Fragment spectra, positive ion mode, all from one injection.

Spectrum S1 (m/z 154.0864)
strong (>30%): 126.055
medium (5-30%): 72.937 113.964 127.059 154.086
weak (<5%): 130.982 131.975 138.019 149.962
The ion is C8H12NO2+. (p = 0.97). Elutes at 0.5 min.
Peak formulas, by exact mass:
  m/z 126.055 C6H8NO2+
  m/z 154.086 C8H12NO2+ precursor

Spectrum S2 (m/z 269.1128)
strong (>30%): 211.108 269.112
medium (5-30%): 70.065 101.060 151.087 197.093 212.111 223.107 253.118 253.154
The ion is C12H17N2O5+. (p = 0.91). Elutes at 0.4 min.
Peak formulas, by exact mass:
  m/z 70.065 C4H8N+
  m/z 101.060 C5H9O2+
  m/z 151.087 C8H11N2O+
  m/z 197.093 C9H13N2O3+
  m/z 211.108 C10H15N2O3+
  m/z 223.107 C11H15N2O3+
  m/z 269.112 C12H17N2O5+ precursor

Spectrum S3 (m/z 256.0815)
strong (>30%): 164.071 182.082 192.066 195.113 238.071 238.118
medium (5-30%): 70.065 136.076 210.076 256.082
Likely formula C11H13NO6 ([M+H]+, ion C11H14NO6+). (p = 0.94). Elutes at 0.5 min.
Candidates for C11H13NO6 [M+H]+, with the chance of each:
  2-(3,4-dimethyl-2,5-dioxopyrrol-1-yl)pentanedioic acid, CC1=C(C)C(=O)N(C(CCC(=O)O)C(=O)O)C1=O 0.18
  not listed 0.82
Peak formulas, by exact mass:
  m/z 70.065 C4H8N+
  m/z 136.076 C8H10NO+
  m/z 164.071 C9H10NO2+
  m/z 182.082 C9H12NO3+
  m/z 192.066 C10H10NO3+
  m/z 210.076 C10H12NO4+
  m/z 238.071 C11H12NO5+
  m/z 256.082 C11H14NO6+ precursor

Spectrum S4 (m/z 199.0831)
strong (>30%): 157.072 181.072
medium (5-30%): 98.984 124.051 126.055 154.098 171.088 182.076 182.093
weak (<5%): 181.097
Likely formula C7H10N4O3 ([M+H]+, ion C7H11N4O3+). (p = 0.98). Elutes at 0.3 min.
Candidates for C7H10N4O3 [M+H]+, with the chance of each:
  5-Acetylamino-6-amino-3-methyluracil, CC(=O)Nc1c(N)[nH]c(=O)n(C)c1=O 0.30
  6-amino-5[N-methylformylamino]-1-methyluracil, CC(=O)Nc1c(O)nc(=O)n(C)c1N 0.05
  Cn1c(=O)[nH]c(N)c(NCC=O)c1=O 0.05
  6-Amino-5-formamido-1,3-dimethyluracil, Cn1c(N)c(NC=O)c(=O)n(C)c1=O 0.03
  not listed 0.57
Peak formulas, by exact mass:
  m/z 124.051 C5H6N3O+
  m/z 126.055 C6H8NO2+
  m/z 157.072 C5H9N4O2+
  m/z 171.088 C6H11N4O2+
  m/z 181.072 C7H9N4O2+

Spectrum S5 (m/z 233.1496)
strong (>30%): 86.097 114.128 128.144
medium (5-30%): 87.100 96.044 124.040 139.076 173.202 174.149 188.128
The ion is C10H21N2O4+. (p = 0.98). Elutes at 0.5 min.
Peak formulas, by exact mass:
  m/z 86.097 C5H12N+
  m/z 96.044 C5H6NO+
  m/z 114.128 C7H16N+
  m/z 124.040 C6H6NO2+
  m/z 128.144 C8H18N+
  m/z 139.076 C8H11O2+
  m/z 174.149 C9H20NO2+
  m/z 188.128 C9H18NO3+

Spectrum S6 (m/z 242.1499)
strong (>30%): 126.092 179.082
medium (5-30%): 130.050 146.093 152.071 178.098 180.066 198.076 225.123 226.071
Tentative composition C11H20N3O3+. (p = 0.68). Elutes at 0.5 min.
Peak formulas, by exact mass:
  m/z 126.092 C7H12NO+
  m/z 130.050 C5H8NO3+
  m/z 146.093 C5H12N3O2+
  m/z 152.071 C8H10NO2+
  m/z 178.098 C9H12N3O+
  m/z 179.082 C9H11N2O2+
  m/z 225.123 C11H17N2O3+

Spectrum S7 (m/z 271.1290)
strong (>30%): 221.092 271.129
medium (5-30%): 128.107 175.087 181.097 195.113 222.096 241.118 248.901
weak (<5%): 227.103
Likely formula C12H18N2O5 ([M+H]+, ion C12H19N2O5+). (p = 0.79). Elutes at 0.7 min.
Peak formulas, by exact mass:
  m/z 128.107 C7H14NO+
  m/z 175.087 C10H11N2O+
  m/z 181.097 C9H13N2O2+
  m/z 195.113 C10H15N2O2+
  m/z 221.092 C11H13N2O3+
  m/z 227.103 C10H15N2O4+
  m/z 241.118 C11H17N2O4+
  m/z 271.129 C12H19N2O5+ precursor

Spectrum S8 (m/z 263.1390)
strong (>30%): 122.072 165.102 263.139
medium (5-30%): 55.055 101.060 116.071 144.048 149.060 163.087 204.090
The ion is C14H19N2O3+. (p = 0.94). Elutes at 0.7 min.
Peak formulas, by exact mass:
  m/z 55.055 C4H7+
  m/z 101.060 C5H9O2+
  m/z 116.071 C5H10NO2+
  m/z 149.060 C9H9O2+
  m/z 163.087 C9H11N2O+
  m/z 165.102 C9H13N2O+
  m/z 204.090 C11H12N2O2+•
  m/z 263.139 C14H19N2O3+ precursor

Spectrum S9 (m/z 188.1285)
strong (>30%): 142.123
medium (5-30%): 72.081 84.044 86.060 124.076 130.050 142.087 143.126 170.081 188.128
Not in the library, but it fragments like a known compound (CCC=CC(=O)NC(C(=O)O)C(C)C) offset by -12.0000 = -C. Formula C9H17NO3, [M+H]+. The scaffold is a hypothesis. Elutes at 0.5 min.
Peak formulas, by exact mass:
  m/z 72.081 C4H10N+
  m/z 84.044 C4H6NO+
  m/z 86.060 C4H8NO+
  m/z 124.076 C7H10NO+
  m/z 142.087 C7H12NO2+
  m/z 142.123 C8H16NO+
  m/z 188.128 C9H18NO3+ precursor

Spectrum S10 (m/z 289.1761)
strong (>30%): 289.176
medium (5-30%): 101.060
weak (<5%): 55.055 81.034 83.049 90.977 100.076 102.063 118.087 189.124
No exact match. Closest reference: 4-aminovaleric acid betaine, CC(CCC(=O)[O-])[N+](C)(C)C ([M+H]+ 160.1332), shifted by +129.0426 (+C5H7NO3). So [M+H]+ of C13H24N2O5. The link is tentative. Elutes at 0.7 min.
Peak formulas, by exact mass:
  m/z 55.055 C4H7+
  m/z 83.049 C5H7O+
  m/z 100.076 C5H10NO+
  m/z 101.060 C5H9O2+
  m/z 189.124 C8H17N2O3+
  m/z 289.176 C13H25N2O5+ precursor

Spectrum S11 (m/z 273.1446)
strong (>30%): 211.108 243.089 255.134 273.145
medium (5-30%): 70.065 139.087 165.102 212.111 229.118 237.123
The ion is C12H21N2O5+. Class: Carboxylic acids and derivatives. (p = 0.99). Elutes at 0.5 min.
Peak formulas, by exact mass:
  m/z 70.065 C4H8N+
  m/z 139.087 C7H11N2O+
  m/z 165.102 C9H13N2O+
  m/z 211.108 C10H15N2O3+
  m/z 229.118 C10H17N2O4+
  m/z 237.123 C12H17N2O3+
  m/z 255.134 C12H19N2O4+
  m/z 273.145 C12H21N2O5+ precursor

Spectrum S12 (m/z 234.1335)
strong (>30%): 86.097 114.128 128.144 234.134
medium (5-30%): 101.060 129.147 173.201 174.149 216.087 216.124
Likely formula C10H19NO5 ([M+H]+, ion C10H20NO5+). (p = 0.84). Elutes at 0.3 min.
Peak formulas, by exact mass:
  m/z 86.097 C5H12N+
  m/z 101.060 C5H9O2+
  m/z 114.128 C7H16N+
  m/z 128.144 C8H18N+
  m/z 216.124 C10H18NO4+
  m/z 234.134 C10H20NO5+ precursor

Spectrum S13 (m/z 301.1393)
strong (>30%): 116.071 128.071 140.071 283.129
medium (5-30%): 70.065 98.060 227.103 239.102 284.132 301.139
Likely formula C13H20N2O6 ([M+H]+, ion C13H21N2O6+). (p = 0.80). Elutes at 0.5 min.
Peak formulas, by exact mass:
  m/z 70.065 C4H8N+
  m/z 98.060 C5H8NO+
  m/z 116.071 C5H10NO2+
  m/z 128.071 C6H10NO2+
  m/z 140.071 C7H10NO2+
  m/z 227.103 C10H15N2O4+
  m/z 239.102 C11H15N2O4+
  m/z 283.129 C13H19N2O5+
  m/z 301.139 C13H21N2O6+ precursor

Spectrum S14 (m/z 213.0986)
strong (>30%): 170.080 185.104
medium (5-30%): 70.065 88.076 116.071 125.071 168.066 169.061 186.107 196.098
Likely formula C8H12N4O3 ([M+H]+, ion C8H13N4O3+). (p = 0.90). Elutes at 0.6 min.
Candidates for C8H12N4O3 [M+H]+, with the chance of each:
  CN(C=O)c1c(N)n(C)c(=O)n(C)c1=O 0.48
  not listed 0.52
Peak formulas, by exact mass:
  m/z 70.065 C4H8N+
  m/z 88.076 C4H10NO+
  m/z 116.071 C5H10NO2+
  m/z 125.071 C6H9N2O+
  m/z 169.061 C7H9N2O3+
  m/z 170.080 C6H10N4O2+•
  m/z 185.104 C7H13N4O2+

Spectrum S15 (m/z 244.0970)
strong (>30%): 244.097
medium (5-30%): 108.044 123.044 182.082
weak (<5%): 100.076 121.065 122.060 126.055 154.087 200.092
The ion is C14H14NO3+. (p = 0.99). Elutes at 0.6 min.
Peak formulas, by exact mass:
  m/z 108.044 C6H6NO+
  m/z 121.065 C8H9O+
  m/z 122.060 C7H8NO+
  m/z 123.044 C7H7O2+
  m/z 126.055 C6H8NO2+
  m/z 244.097 C14H14NO3+ precursor

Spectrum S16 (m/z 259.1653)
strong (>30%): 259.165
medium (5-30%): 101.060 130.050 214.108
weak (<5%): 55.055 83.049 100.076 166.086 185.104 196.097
The ion is C12H23N2O4+. (p = 0.93). Elutes at 0.7 min.
Peak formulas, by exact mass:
  m/z 55.055 C4H7+
  m/z 83.049 C5H7O+
  m/z 100.076 C5H10NO+
  m/z 101.060 C5H9O2+
  m/z 130.050 C5H8NO3+
  m/z 166.086 C9H12NO2+
  m/z 196.097 C10H14NO3+
  m/z 214.108 C10H16NO4+
  m/z 259.165 C12H23N2O4+ precursor

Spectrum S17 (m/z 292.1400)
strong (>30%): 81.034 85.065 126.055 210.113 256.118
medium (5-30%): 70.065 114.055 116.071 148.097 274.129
Likely formula C12H21NO7 ([M+H]+, ion C12H22NO7+). (p = 0.90). Elutes at 0.7 min.
Peak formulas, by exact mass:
  m/z 70.065 C4H8N+
  m/z 81.034 C5H5O+
  m/z 85.065 C5H9O+
  m/z 114.055 C5H8NO2+
  m/z 116.071 C5H10NO2+
  m/z 126.055 C6H8NO2+
  m/z 148.097 C6H14NO3+
  m/z 210.113 C11H16NO3+
  m/z 256.118 C12H18NO5+
  m/z 274.129 C12H20NO6+

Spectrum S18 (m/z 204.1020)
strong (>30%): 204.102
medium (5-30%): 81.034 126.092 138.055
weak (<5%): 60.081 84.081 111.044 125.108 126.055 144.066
The ion is C12H14NO2+. (p = 0.94). Elutes at 0.4 min.
Peak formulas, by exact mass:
  m/z 81.034 C5H5O+
  m/z 84.081 C5H10N+
  m/z 111.044 C6H7O2+
  m/z 126.055 C6H8NO2+
  m/z 138.055 C7H8NO2+
  m/z 204.102 C12H14NO2+ precursor

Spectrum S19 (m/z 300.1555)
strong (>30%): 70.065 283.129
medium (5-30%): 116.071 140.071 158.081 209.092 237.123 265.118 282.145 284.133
Likely formula C13H21N3O5 ([M+H]+, ion C13H22N3O5+). (p = 0.81). Elutes at 0.4 min.
Peak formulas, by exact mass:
  m/z 70.065 C4H8N+
  m/z 116.071 C5H10NO2+
  m/z 140.071 C7H10NO2+
  m/z 158.081 C7H12NO3+
  m/z 209.092 C10H13N2O3+
  m/z 237.123 C12H17N2O3+
  m/z 265.118 C13H17N2O4+
  m/z 282.145 C13H20N3O4+
  m/z 283.129 C13H19N2O5+

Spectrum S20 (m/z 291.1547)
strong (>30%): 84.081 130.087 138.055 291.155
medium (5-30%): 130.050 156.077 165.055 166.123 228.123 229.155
Likely formula C12H22N2O6 ([M+H]+, ion C12H23N2O6+). (p = 0.94). Elutes at 0.3 min.
Candidates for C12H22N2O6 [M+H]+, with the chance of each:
  CC(O)(CC(=O)O)CC(=O)NC(CCCCN)C(=O)O 0.10
  CC(O)(CC(=O)O)CC(=O)NCCCCC(N)C(=O)O (in silico) 0.07
  not listed 0.83
Peak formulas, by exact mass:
  m/z 84.081 C5H10N+
  m/z 130.050 C5H8NO3+
  m/z 130.087 C6H12NO2+
  m/z 138.055 C7H8NO2+
  m/z 165.055 C9H9O3+
  m/z 166.123 C10H16NO+
  m/z 228.123 C11H18NO4+
  m/z 229.155 C11H21N2O3+
  m/z 291.155 C12H23N2O6+ precursor

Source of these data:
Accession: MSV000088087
